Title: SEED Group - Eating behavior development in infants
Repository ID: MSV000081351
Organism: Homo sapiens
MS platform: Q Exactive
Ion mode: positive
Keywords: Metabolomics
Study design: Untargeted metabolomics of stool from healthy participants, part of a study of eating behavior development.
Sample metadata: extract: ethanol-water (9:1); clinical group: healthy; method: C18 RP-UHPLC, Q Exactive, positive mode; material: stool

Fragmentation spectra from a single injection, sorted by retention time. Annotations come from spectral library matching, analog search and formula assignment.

{"Id": 1, "PrecursorCharge": "1+", "Precursor": 270.1325, "RtSeconds": 27, "peakList": [[121.0647,100,"C8H9O+"],[103.0389,97,"C4H7O3+"],[252.1227,83,"C13H18NO4+"],[89.0597,56,"C4H9O2+"],[133.0859,43],[253.1278,31],[87.0441,29,"C4H7O2+"],[207.1227,28],[235.1176,24],[131.0703,23,"C6H11O3+"],[121.0857,23,"C5H13O3+"],[132.0654,14,"C5H10NO3+"],[270.1334,12,"precursor"],[147.0652,10,"C6H11O4+"],[59.0496,7,"C3H7O+"],[103.0752,6,"C5H11O2+"],[107.0702,5,"C4H11O3+"],[126.0914,4,"C7H12NO+"],[151.0965,4,"C6H15O4+"],[163.0967,3],[126.0550,3],[86.0965,3],[72.0446,3],[122.0680,3],[101.0597,3],[57.0339,3],[93.0698,2],[125.0708,2]]}
ID: Ion formula probably C13H20NO5+. This ion alone may not settle the call.

{"Id": 2, "PrecursorCharge": "1+", "Precursor": 284.1483, "RtSeconds": 27, "peakList": [[266.1382,100,"C14H20NO4+"],[121.0647,92,"C8H9O+"],[146.0811,16,"C6H12NO3+"],[150.0913,7,"C9H12NO+"],[267.1414,6],[284.1486,5,"precursor"],[122.0680,4],[248.1279,3],[99.0439,3],[93.0698,2]]}
ID: The ion is C14H22NO5+.

{"Id": 3, "PrecursorCharge": "1+", "Precursor": 338.1805, "RtSeconds": 28, "peakList": [[302.1590,100,"C14H24NO6+"],[320.1699,92,"C14H26NO7+"],[95.0491,39,"C6H7O+"],[204.0866,28,"C8H14NO5+"],[284.1488,22,"C14H22NO5+"],[128.0705,22,"C6H10NO2+"],[232.1177,16,"C10H18NO5+"],[146.0811,16,"C6H12NO3+"],[338.1805,14,"precursor"],[88.0393,14,"C3H6NO2+"],[82.0651,13,"C5H8N+"],[174.1124,13,"C8H16NO3+"],[168.0654,13,"C8H10NO3+"],[145.0732,13],[274.1280,12,"C12H20NO6+"],[85.0648,12,"C5H9O+"],[116.0705,11,"C5H10NO2+"],[83.0492,11,"C5H7O+"],[122.0600,11,"C7H8NO+"],[100.0756,10,"C5H10NO+"],[112.0756,10,"C6H10NO+"],[101.0596,9,"C5H9O2+"],[256.1177,8,"C12H18NO5+"],[303.1624,8],[156.1019,8,"C8H14NO2+"],[136.0757,7,"C8H10NO+"],[192.1227,7,"C8H18NO4+"],[128.1069,7,"C7H14NO+"]]}
ID: C14H28NO8+; most likely C14H27NO8 as [M+H]+. No structure assigned.

{"Id": 4, "PrecursorCharge": "1+", "Precursor": 173.1282, "RtSeconds": 28, "peakList": [[114.0913,100,"C6H12NO+"],[131.1178,47,"C6H15N2O+"],[72.0810,21,"C4H10N+"],[173.1283,8,"precursor"],[113.1072,5,"C6H13N2+"],[72.0446,5,"C3H6NO+"],[115.0753,4,"C6H11O2+"],[100.0756,4,"C5H10NO+"],[87.0440,4,"C4H7O2+"],[86.0964,4,"C5H12N+"],[84.0808,4,"C5H10N+"],[57.0339,4,"C3H5O+"],[128.1069,4,"C7H14NO+"],[70.0654,3,"C4H8N+"],[56.9652,3],[115.0945,3],[130.0862,3,"C6H12NO2+"],[82.0652,2,"C5H8N+"]]}
ID: Neutral formula C8H16N2O2 ([M+H]+); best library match N-(4-acetamidobutyl)acetamide, SMILES CC(=O)NCCCCNC(C)=O. (Organic acids and derivatives / Carboxylic acids and derivatives)

{"Id": 5, "PrecursorCharge": "1+", "Precursor": 227.1389, "RtSeconds": 28, "peakList": [[227.1390,100,"precursor"],[103.0389,21,"C4H7O3+"],[87.0441,19,"C4H7O2+"],[141.1022,18,"C7H13N2O+"],[126.0549,12,"C6H8NO2+"],[191.0913,11],[123.0916,11,"C7H11N2+"],[116.0705,10,"C5H10NO2+"],[163.0965,10],[70.0654,6,"C4H8N+"],[84.0444,6,"C4H6NO+"],[127.0865,6,"C6H11N2O+"],[89.0597,6],[109.0759,5,"C6H9N2+"],[209.1284,5,"C11H17N2O2+"],[113.9636,4],[168.0655,4,"C8H10NO3+"],[98.0600,4,"C5H8NO+"],[210.1118,4,"C11H16NO3+"],[59.0496,4,"C3H7O+"],[209.1013,3],[77.0599,3,"C3H9O2+"],[155.9743,2],[86.0964,2,"C5H12N+"],[181.0968,2,"C9H13N2O2+"],[100.0756,2,"C5H10NO+"],[83.0492,2,"C5H7O+"],[56.9652,2]]}
ID: The ion is C11H19N2O3+.

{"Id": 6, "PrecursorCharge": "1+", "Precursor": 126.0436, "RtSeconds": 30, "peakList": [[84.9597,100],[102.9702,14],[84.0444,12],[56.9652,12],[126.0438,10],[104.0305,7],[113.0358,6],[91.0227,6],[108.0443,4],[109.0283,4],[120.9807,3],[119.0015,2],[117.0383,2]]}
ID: Not annotated.

{"Id": 7, "PrecursorCharge": "1+", "Precursor": 391.2074, "RtSeconds": 30, "peakList": [[307.1642,100,"C16H23N2O4+"],[355.1864,89,"C17H27N2O6+"],[230.1385,67,"C11H20NO4+"],[374.1811,41,"C17H28NO8+"],[164.1068,35,"C10H14NO+"],[149.0232,35,"C8H5O3+"],[116.0705,33,"C5H10NO2+"],[86.0964,28,"C5H12N+"],[391.2101,22,"precursor"],[373.1981,20,"C17H29N2O7+"],[70.0654,19,"C4H8N+"],[95.0491,19,"C6H7O+"],[210.1118,18,"C11H16NO3+"],[126.0548,17,"C6H8NO2+"],[212.1279,17,"C11H18NO3+"],[214.1437,16,"C11H20NO3+"],[338.1714,16],[194.0810,16,"C10H12NO3+"],[74.0602,15,"C3H8NO+"],[337.1758,15,"C17H25N2O5+"],[356.1693,13,"C17H26NO7+"],[173.1283,13,"C8H17N2O2+"],[228.1221,13,"C11H18NO4+"],[245.1252,13],[229.1541,13,"C11H21N2O3+"],[146.0810,12,"C6H12NO3+"],[101.0596,11,"C5H9O2+"],[72.0810,11,"C4H10N+"]]}
ID: The ion is C17H31N2O8+.

{"Id": 8, "PrecursorCharge": "1+", "Precursor": 175.0963, "RtSeconds": 31, "peakList": [[101.0597,100,"C5H9O2+"],[83.0492,78,"C5H7O+"],[57.0339,31,"C3H5O+"],[55.0547,13,"C4H7+"],[129.0909,12,"C7H13O2+"],[87.0440,11,"C4H7O2+"],[56.9652,10],[129.0545,8,"C6H9O3+"],[84.9597,7],[115.0753,7,"C6H11O2+"],[70.0654,6],[116.0706,6],[120.0254,6],[157.0860,6,"C8H13O3+"],[59.0495,5,"C3H7O+"],[84.0808,5],[85.0648,5,"C5H9O+"],[128.1069,4],[82.0652,4],[100.9910,4],[111.0440,4,"C6H7O2+"],[165.0070,4],[126.0442,3],[60.0560,3],[111.0200,3],[119.0015,3],[114.0913,3],[102.0631,3]]}
ID: C8H15O4+; most likely C8H14O4 as [M+H]+. No structure assigned.

{"Id": 9, "PrecursorCharge": "1+", "Precursor": 187.1439, "RtSeconds": 32, "peakList": [[145.1335,100,"C7H17N2O+"],[128.1069,91,"C7H14NO+"],[86.0965,68,"C5H12N+"],[146.0811,31],[187.1437,21,"precursor"],[84.0444,18,"C4H6NO+"],[126.0549,16],[128.0704,12,"C6H10NO2+"],[82.0652,10,"C5H8N+"],[72.0446,10,"C3H6NO+"],[165.0069,9],[72.0810,8,"C4H10N+"],[101.0596,7,"C5H9O2+"],[118.0862,7,"C5H12NO2+"],[100.0756,6,"C5H10NO+"],[114.0913,6,"C6H12NO+"],[100.9909,6],[60.0448,5,"C2H6NO+"],[83.0493,5,"C5H7O+"],[56.9652,5],[146.1371,5],[131.1178,4,"C6H15N2O+"],[183.0175,4],[85.0284,4],[129.1103,4],[169.1334,3],[98.0599,3],[142.1227,3]]}
ID: The ion is C9H19N2O2+. Likely class: Carboxylic acids and derivatives. Possibly formed in the source.

{"Id": 10, "PrecursorCharge": "1+", "Precursor": 190.0895, "RtSeconds": 33, "peakList": [[86.0964,100,"C5H12N+"],[144.0841,55,"C7H14NS+"],[132.1018,52,"C6H14NO2+"],[87.0263,51,"C4H7S+"],[190.0892,44,"precursor"],[143.1178,36],[104.0527,23,"C4H10NS+"],[70.0654,20,"C4H8N+"],[116.0705,19,"C5H10NO2+"],[89.0419,15,"C4H9S+"],[87.0997,10],[98.0963,10,"C6H12N+"],[58.0655,9,"C3H8N+"],[56.9652,9],[102.0549,8,"C4H8NO2+"],[120.0254,8],[87.0440,7,"C4H7O2+"],[127.0576,7,"C7H11S+"],[83.0492,7,"C5H7O+"],[114.0549,7,"C5H8NO2+"],[120.0654,6],[149.0119,6],[133.1053,5],[147.0845,5,"C7H15OS+"],[126.0439,5],[72.0810,5,"C4H10N+"],[98.9753,5],[74.0602,5,"C3H8NO+"]]}
ID: C8H16NO2S+; most likely C8H15NO2S as [M+H]+. No structure assigned. Likely class: Carboxylic acids and derivatives.

{"Id": 11, "PrecursorCharge": "1+", "Precursor": 446.2025, "RtSeconds": 34, "peakList": [[121.0647,100,"C8H9O+"],[428.1918,59,"C20H30NO9+"],[410.1814,44,"C20H28NO8+"],[266.1384,42,"C14H20NO4+"],[86.0965,25,"C5H12N+"],[70.0653,15,"C4H8N+"],[282.1324,15,"C14H20NO5+"],[239.1498,14,"C10H23O6+"],[157.1337,13],[248.1281,12,"C14H18NO3+"],[254.0983,11],[126.0547,10,"C6H8NO2+"],[429.1951,10],[308.1492,9,"C16H22NO5+"],[72.0809,8,"C4H10N+"],[290.1225,8,"C12H20NO7+"],[138.0550,8,"C7H8NO2+"],[272.1116,8],[158.0811,8,"C7H12NO3+"],[245.0769,8],[262.1030,7],[83.0491,7,"C5H7O+"],[129.1020,7],[89.0596,7,"C4H9O2+"],[146.0811,7,"C6H12NO3+"],[133.0856,7],[85.0284,7,"C4H5O2+"],[392.1710,7,"C20H26NO7+"]]}
ID: C20H32NO10+; most likely C20H31NO10 as [M+H]+. No structure assigned.

{"Id": 12, "PrecursorCharge": "1+", "Precursor": 281.1494, "RtSeconds": 34, "peakList": [[136.0758,100,"C8H10NO+"],[136.0620,24],[72.0810,23,"C4H10N+"],[121.0647,20,"C8H9O+"],[162.0409,16],[281.1492,13,"precursor"],[123.0791,12],[137.0791,9],[182.0812,8,"C9H12NO3+"],[116.0705,8,"C5H10NO2+"],[264.1226,6,"C14H18NO4+"],[119.0491,5,"C8H7O+"],[120.0806,4,"C8H10N+"],[235.1441,4,"C13H19N2O2+"],[91.0542,4,"C7H7+"],[70.0653,4],[117.0739,4],[122.0712,4],[122.0601,3],[194.1175,3],[120.0657,3],[236.1285,3],[55.0547,3],[262.1546,3],[83.0491,3],[86.0964,3],[137.0457,3],[89.0597,3]]}
ID: The ion is C14H21N2O4+. Likely class: Carboxylic acids and derivatives.

{"Id": 13, "PrecursorCharge": "1+", "Precursor": 377.1915, "RtSeconds": 35, "peakList": [[293.1489,100,"C15H21N2O4+"],[341.1707,95,"C16H25N2O6+"],[216.1231,64,"C10H18NO4+"],[150.0913,30,"C9H12NO+"],[360.1648,27,"C16H26NO8+"],[116.0705,26,"C5H10NO2+"],[198.1124,20,"C10H16NO3+"],[359.1811,15,"C16H27N2O7+"],[215.1390,15,"C10H19N2O3+"],[214.1072,11,"C10H16NO4+"],[196.0966,11,"C10H14NO3+"],[377.1901,10,"precursor"],[242.1020,10,"C11H16NO5+"],[342.1566,10],[72.0810,10,"C4H10N+"],[294.1522,8],[180.1018,7,"C10H14NO2+"],[231.1102,7],[84.0808,7,"C5H10N+"],[194.0813,6,"C10H12NO3+"],[323.1595,5,"C16H23N2O5+"],[114.0912,5,"C6H12NO+"],[128.0704,5,"C6H10NO2+"],[70.0654,5,"C4H8N+"],[232.1185,5,"C10H18NO5+"],[86.0600,4,"C4H8NO+"],[184.0967,4,"C9H14NO3+"],[101.0597,4,"C5H9O2+"]]}
ID: C16H29N2O8+; most likely C16H28N2O8 as [M+H]+. No structure assigned. Likely class: Carboxylic acids and derivatives.
Ranked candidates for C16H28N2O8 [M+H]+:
- CC(C)C(NCC(=O)C(O)C(O)C(O)CO)C(=O)N1CCCC1C(=O)O (in silico) (0.09)
- CC(C)C(NCC1(O)OC(CO)C(O)C1O)C(=O)N1CCCC1C(=O)O (in silico) (0.05)
- other (0.86)

{"Id": 14, "PrecursorCharge": "1+", "Precursor": 312.1431, "RtSeconds": 35, "peakList": [[276.1224,100,"C15H18NO4+"],[294.1328,95,"C15H20NO5+"],[248.1278,89,"C14H18NO3+"],[120.0807,43,"C8H10N+"],[132.0806,39,"C9H10N+"],[145.0732,30],[130.0650,20,"C9H8N+"],[91.0541,17,"C7H7+"],[174.0912,17,"C11H12NO+"],[178.0860,13,"C10H12NO2+"],[266.1382,12,"C14H20NO4+"],[258.1120,10,"C15H16NO3+"],[212.1068,9,"C14H14NO+"],[166.0861,9,"C9H12NO2+"],[295.1357,8],[277.1255,8],[87.0314,7],[85.0284,7,"C4H5O2+"],[249.1311,7],[230.1174,7,"C14H16NO2+"],[131.0491,6,"C9H7O+"],[162.0913,5,"C10H12NO+"],[144.0806,5,"C10H10N+"],[57.0339,5],[190.0862,4],[83.0492,4,"C5H7O+"],[220.0968,4,"C12H14NO3+"],[176.0706,4]]}
ID: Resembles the [M+H]+ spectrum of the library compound (O=CC(NC(Cc1ccccc1)C(=O)O)C(O)C(O)C(O)CO, m/z 328.1391); the precursor differs by -O. Formula C15H21NO6, [M+H]+. Treat the relationship as a lead only.

{"Id": 15, "PrecursorCharge": "1+", "Precursor": 363.2123, "RtSeconds": 35, "peakList": [[309.1801,100,"C16H25N2O4+"],[164.1070,52,"C10H14NO+"],[72.0810,20,"C4H10N+"],[200.1279,18,"C10H18NO3+"],[166.1226,15,"C10H16NO+"],[182.1175,11,"C10H16NO2+"],[327.1906,10,"C16H27N2O5+"],[310.1832,9],[345.2023,8,"C16H29N2O6+"],[263.1750,7,"C15H23N2O2+"],[217.1546,5,"C10H21N2O3+"],[83.0492,5,"C5H7O+"],[308.1676,5],[227.1390,5,"C11H19N2O3+"],[126.0912,4,"C7H12NO+"],[165.1104,4],[210.1125,4],[116.0705,4],[110.0600,3],[201.1318,3],[84.0808,3],[291.0747,3],[303.1400,2],[281.1850,2],[326.1783,2],[145.0733,2]]}
ID: C16H31N2O7+; most likely C16H30N2O7 as [M+H]+. No structure assigned.
Ranked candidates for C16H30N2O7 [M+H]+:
- CC(C)C(NC(=O)C(NCC1(O)OCCC(O)C1O)C(C)C)C(=O)O (in silico) (0.11)
- CC(C)C(NC(=O)C(NCC(=O)C(O)C(O)C(C)O)C(C)C)C(=O)O (in silico) (0.03)
- other (0.86)

{"Id": 16, "PrecursorCharge": "1+", "Precursor": 247.1284, "RtSeconds": 35, "peakList": [[86.0965,100,"C5H12N+"],[132.1019,72,"C6H14NO2+"],[166.0863,62,"C9H12NO2+"],[201.1231,52,"C9H17N2O3+"],[215.0891,50],[88.0393,50,"C3H6NO2+"],[141.1022,49,"C7H13N2O+"],[212.0917,48,"C10H14NO4+"],[116.0706,46,"C5H10NO2+"],[187.1076,34,"C8H15N2O3+"],[104.0528,33],[87.0553,20,"C3H7N2O+"],[229.1180,17,"C10H17N2O4+"],[69.0702,16,"C5H9+"],[84.0808,15,"C5H10N+"],[110.0237,15,"C5H4NO2+"],[56.0499,15,"C3H6N+"],[183.1128,14,"C9H15N2O2+"],[100.0756,12,"C5H10NO+"],[165.0071,12],[191.0225,12],[84.9597,11],[121.0647,10,"C8H9O+"],[98.0237,9,"C4H4NO2+"],[70.0654,9,"C4H8N+"],[156.1019,9,"C8H14NO2+"],[154.0862,9,"C8H12NO2+"],[200.1402,9]]}
ID: C10H19N2O5+; most likely C10H18N2O5 as [M+H]+. No structure assigned. Likely class: Carboxylic acids and derivatives.
Ranked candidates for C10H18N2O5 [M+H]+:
- Asp-Ile, CCC(C)C(NC(=O)C(N)CC(=O)O)C(=O)O (0.16)
- aspartylleucine, CC(C)CC(NC(=O)C(N)CC(=O)O)C(=O)O (0.10)
- other (0.74)

{"Id": 17, "PrecursorCharge": "1+", "Precursor": 294.1327, "RtSeconds": 37, "peakList": [[248.1278,100,"C14H18NO3+"],[276.1224,94,"C15H18NO4+"],[120.0807,58,"C8H10N+"],[145.0733,40],[132.0806,38,"C9H10N+"],[294.1328,37,"precursor"],[91.0542,31,"C7H7+"],[130.0650,29,"C9H8N+"],[174.0913,25,"C11H12NO+"],[87.0315,16],[212.1068,11,"C14H14NO+"],[85.0284,10,"C4H5O2+"],[258.1118,10,"C15H16NO3+"],[277.1257,10],[131.0491,9,"C9H7O+"],[166.0862,9,"C9H12NO2+"],[144.0807,9,"C10H10N+"],[178.0859,8,"C10H12NO2+"],[190.0860,8,"C11H12NO2+"],[57.0339,8,"C3H5O+"],[230.1176,8,"C14H16NO2+"],[249.1313,8],[162.0912,7,"C10H12NO+"],[266.1382,6,"C14H20NO4+"],[103.0542,6,"C8H7+"],[83.0492,6,"C5H7O+"],[88.0394,5,"C3H6NO2+"],[220.0968,5,"C12H14NO3+"]]}
ID: The ion is C15H20NO5+. Co-elutes with 14, which gives this ion as a fragment: possibly formed in the source.

{"Id": 18, "PrecursorCharge": "1+", "Precursor": 334.1254, "RtSeconds": 37, "peakList": [[334.1251,100,"precursor"],[316.1148,44,"C15H19NNaO5+"],[188.0680,23,"C9H11NNaO2+"],[230.0786,22,"C11H13NNaO3+"],[281.1490,22],[272.1252,12,"C14H19NNaO3+"],[127.0365,10,"C4H8NaO3+"],[85.0284,9,"C4H5O2+"],[185.0659,9],[236.1046,9],[86.0964,8,"C5H12N+"],[298.1042,7],[214.1230,7,"C14H16NO+"],[137.0596,6,"C8H9O2+"],[187.1438,6],[254.1149,5,"C14H17NNaO2+"],[200.0685,5,"C10H11NNaO2+"],[60.0448,4,"C2H6NO+"],[158.9965,4],[84.0808,4,"C5H10N+"],[260.0894,4,"C12H15NNaO4+"],[177.0069,4],[178.1221,4,"C11H16NO+"],[136.0757,4,"C8H10NO+"],[72.0810,3,"C4H10N+"],[152.0685,3,"C6H11NNaO2+"],[83.0492,3,"C5H7O+"],[317.1197,3]]}
ID: C15H21NNaO6+; most likely C15H21NO6 as [M+Na]+. No structure assigned.

{"Id": 19, "PrecursorCharge": "1+", "Precursor": 188.0704, "RtSeconds": 44, "peakList": [[146.0600,100,"C9H8NO+"],[118.0650,25,"C8H8N+"],[188.0707,23,"precursor"],[146.0801,19],[144.0808,18,"C10H10N+"],[86.0965,15],[145.1335,14],[128.1069,14],[84.0444,12,"C4H6NO+"],[170.0604,7,"C11H8NO+"],[128.0705,7],[56.9652,6],[126.0549,6],[82.0652,6],[165.0069,5],[101.0597,5],[147.0634,5],[100.0756,4],[83.0492,4],[118.0861,4],[85.0284,3],[57.0340,3],[60.0448,3],[100.9910,3],[84.9598,3],[143.0730,2],[72.0810,2],[183.0177,2]]}
ID: The ion is C11H10NO2+.

{"Id": 20, "PrecursorCharge": "1+", "Precursor": 232.1542, "RtSeconds": 45, "peakList": [[86.0965,100,"C5H12N+"],[72.0810,51,"C4H10N+"],[85.0285,37,"C4H5O2+"],[74.0603,13,"C3H8NO+"],[232.1542,13,"precursor"],[87.0997,11],[205.0385,9],[84.9597,8],[146.0412,8],[132.1019,7,"C6H14NO2+"],[173.0809,6,"C8H13O4+"],[60.0812,4,"C3H10N+"],[73.0844,4],[56.9652,4],[187.0282,4],[69.0701,3],[98.0600,3],[126.0912,3],[118.0861,3],[185.1651,3],[100.0756,3],[55.0547,3],[187.1438,3],[214.1433,2],[99.0440,2],[223.0498,2],[215.0224,2],[116.0707,2]]}
ID: The ion is C11H22NO4+.

{"Id": 21, "PrecursorCharge": "1+", "Precursor": 415.2545, "RtSeconds": 46, "peakList": [[217.1184,100,"C9H17N2O4+"],[70.0654,75,"C4H8N+"],[89.0597,31,"C4H9O2+"],[72.0810,24,"C4H10N+"],[133.0858,15],[171.1492,14,"C9H19N2O+"],[208.0939,8],[282.1304,8],[123.0416,7],[331.1296,6],[199.1433,5,"C10H19N2O2+"],[166.0845,5],[244.1290,5,"C10H18N3O4+"],[136.0734,5],[199.1076,5,"C9H15N2O3+"],[116.0705,4,"C5H10NO2+"],[218.1212,4],[177.1118,3],[283.1343,3],[120.0807,3],[201.0070,3],[147.0766,2],[87.0442,2],[86.0964,2],[73.0287,2]]}
ID: C19H35N4O6+; most likely C19H34N4O6 as [M+H]+. No structure assigned.

{"Id": 22, "PrecursorCharge": "1+", "Precursor": 336.1649, "RtSeconds": 48, "peakList": [[300.1433,100,"C14H22NO6+"],[318.1543,55,"C14H24NO7+"],[272.1487,53,"C13H22NO5+"],[240.1229,46,"C12H18NO4+"],[291.0744,45],[222.1124,39,"C12H16NO3+"],[194.1175,34,"C11H16NO2+"],[86.0964,22,"C5H12N+"],[120.0443,16,"C7H6NO+"],[125.0471,15,"C6H7NO2+•"],[177.0433,15],[166.0499,14,"C8H8NO3+"],[336.1663,14,"precursor"],[138.0548,13,"C7H8NO2+"],[290.1591,11,"C13H24NO6+"],[221.0697,11],[212.1279,11,"C11H18NO3+"],[233.0696,10],[201.0065,10],[83.0492,10,"C5H7O+"],[210.1122,9,"C11H16NO3+"],[184.0602,9,"C8H10NO4+"],[281.1491,8],[176.1068,8,"C11H14NO+"],[178.1227,8,"C11H16NO+"],[127.0388,7,"C6H7O3+"],[88.0392,7,"C3H6NO2+"],[133.0171,7]]}
ID: C14H26NO8+; most likely C14H25NO8 as [M+H]+. No structure assigned. Likely class: Carboxylic acids and derivatives.
